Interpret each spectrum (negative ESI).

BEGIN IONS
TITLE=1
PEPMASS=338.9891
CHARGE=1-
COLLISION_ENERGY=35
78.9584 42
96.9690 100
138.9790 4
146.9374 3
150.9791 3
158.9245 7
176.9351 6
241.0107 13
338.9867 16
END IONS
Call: Main product ions: 241.0107 C6H10O8P-, 96.9690 H2O4P-, 78.9584 O3P-. Ion C6H13O12P2-, likely [M-H]- of C6H14O12P2; structure open. Likely class: Organooxygen compounds. (p = 0.99). Retention 3.2 min.
Candidates for C6H14O12P2 [M-H]-, with the chance of each: 30% Fosfructose, O=P(O)(O)OCC1OC(O)(COP(=O)(O)O)C(O)C1O; 14% 1,6-di-O-phosphono-fructose, O=C(COP(=O)(O)O)C(O)C(O)C(O)COP(=O)(O)O; 13% Fructose 2,6-bisphosphate, O=P(O)(O)OCC1OC(CO)(OP(=O)(O)O)C(O)C1O; 43% something else

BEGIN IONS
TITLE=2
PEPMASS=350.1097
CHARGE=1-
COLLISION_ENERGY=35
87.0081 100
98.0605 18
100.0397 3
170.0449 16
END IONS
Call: Main product ions: 170.0449 C7H8NO4-, 98.0605 C5H8NO-, 87.0081 C3H3O3-. Ion C13H20NO10-, likely [M-H]- of C13H21NO10; structure open. (p = 0.96). Retention 3.2 min.
Candidates for C13H21NO10 [M-H]-, with the chance of each: 47% N-Acetyl-9-O-acetylneuraminic acid, CC(=O)NC1C(O)CC(O)(C(=O)O)OC1C(O)C(O)COC(C)=O; 10% 7-O-Acetyl-N-acetylneuraminic acid, CC(=O)NC1C(O)CC(O)(C(=O)O)OC1C(OC(C)=O)C(O)CO; 5% CC(=O)NC(C(O)CC(=O)C(=O)O)C(O)C(O)C(O)COC(C)=O; 4% CC(=O)NC1C(O)CC(O)(C(=O)O)OC1C(O)C(CO)OC(C)=O; 3% CC(=O)NC1C(OC(C)=O)CC(O)(C(=O)O)OC1C(O)C(O)CO; 31% something else

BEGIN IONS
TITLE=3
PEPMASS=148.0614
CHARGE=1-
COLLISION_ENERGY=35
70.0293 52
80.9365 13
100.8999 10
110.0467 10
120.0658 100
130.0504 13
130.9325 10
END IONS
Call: Main product ions: 130.0504 C5H8NO3-, 120.0658 C4H10NO3-, 70.0293 C3H4NO-. Best ion formula, uncertain: C5H10NO4-. (p = 0.57). Retention 3.2 min.
Candidates for C5H11NO4 [M-H]-, with the chance of each: 13% N-[1,3-dihydroxy-2-(hydroxymethyl)propan-2-yl]formamide, O=CNC(CO)(CO)CO; 4% N-(2,3,4-trihydroxybutyl)formamide, O=CNCC(O)C(O)CO; 83% something else

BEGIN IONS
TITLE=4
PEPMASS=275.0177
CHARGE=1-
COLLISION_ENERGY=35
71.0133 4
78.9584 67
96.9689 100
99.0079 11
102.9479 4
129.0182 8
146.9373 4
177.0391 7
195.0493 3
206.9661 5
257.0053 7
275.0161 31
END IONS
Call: Diagnostic: 96.9689 dihydrogen phosphate, 78.9584 metaphosphate. Neutral formula C6H13O10P ([M-H]-); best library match 6-phosphogluconic acid, SMILES O=C(O)C(O)C(O)C(O)C(O)COP(=O)(O)O. A positional isomer or stereoisomer could give the same spectrum. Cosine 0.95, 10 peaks. Retention 3.2 min.

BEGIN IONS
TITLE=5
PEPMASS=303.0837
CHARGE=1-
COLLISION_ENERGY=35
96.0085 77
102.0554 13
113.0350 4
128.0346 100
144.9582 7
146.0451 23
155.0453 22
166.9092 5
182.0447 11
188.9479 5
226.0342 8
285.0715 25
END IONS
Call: Fragments: 285.0715 C11H13N2O7-, 146.0451 C5H8NO4-, 128.0346 C5H6NO3-, 96.0085 C4H2NO2-. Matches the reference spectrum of spaglumic acid. Formula C11H16N2O8, ion [M-H]-, structure CC(=O)NC(CC(=O)O)C(=O)NC(CCC(=O)O)C(=O)O. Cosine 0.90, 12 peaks. Retention 3.2 min.

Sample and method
Species: Homo sapiens
Instrument: Thermo Fusion Tribrid Orbitrap
Clinical group: non-IBD control
Treatment: none (non-IBD control)
Material: colon biopsy
This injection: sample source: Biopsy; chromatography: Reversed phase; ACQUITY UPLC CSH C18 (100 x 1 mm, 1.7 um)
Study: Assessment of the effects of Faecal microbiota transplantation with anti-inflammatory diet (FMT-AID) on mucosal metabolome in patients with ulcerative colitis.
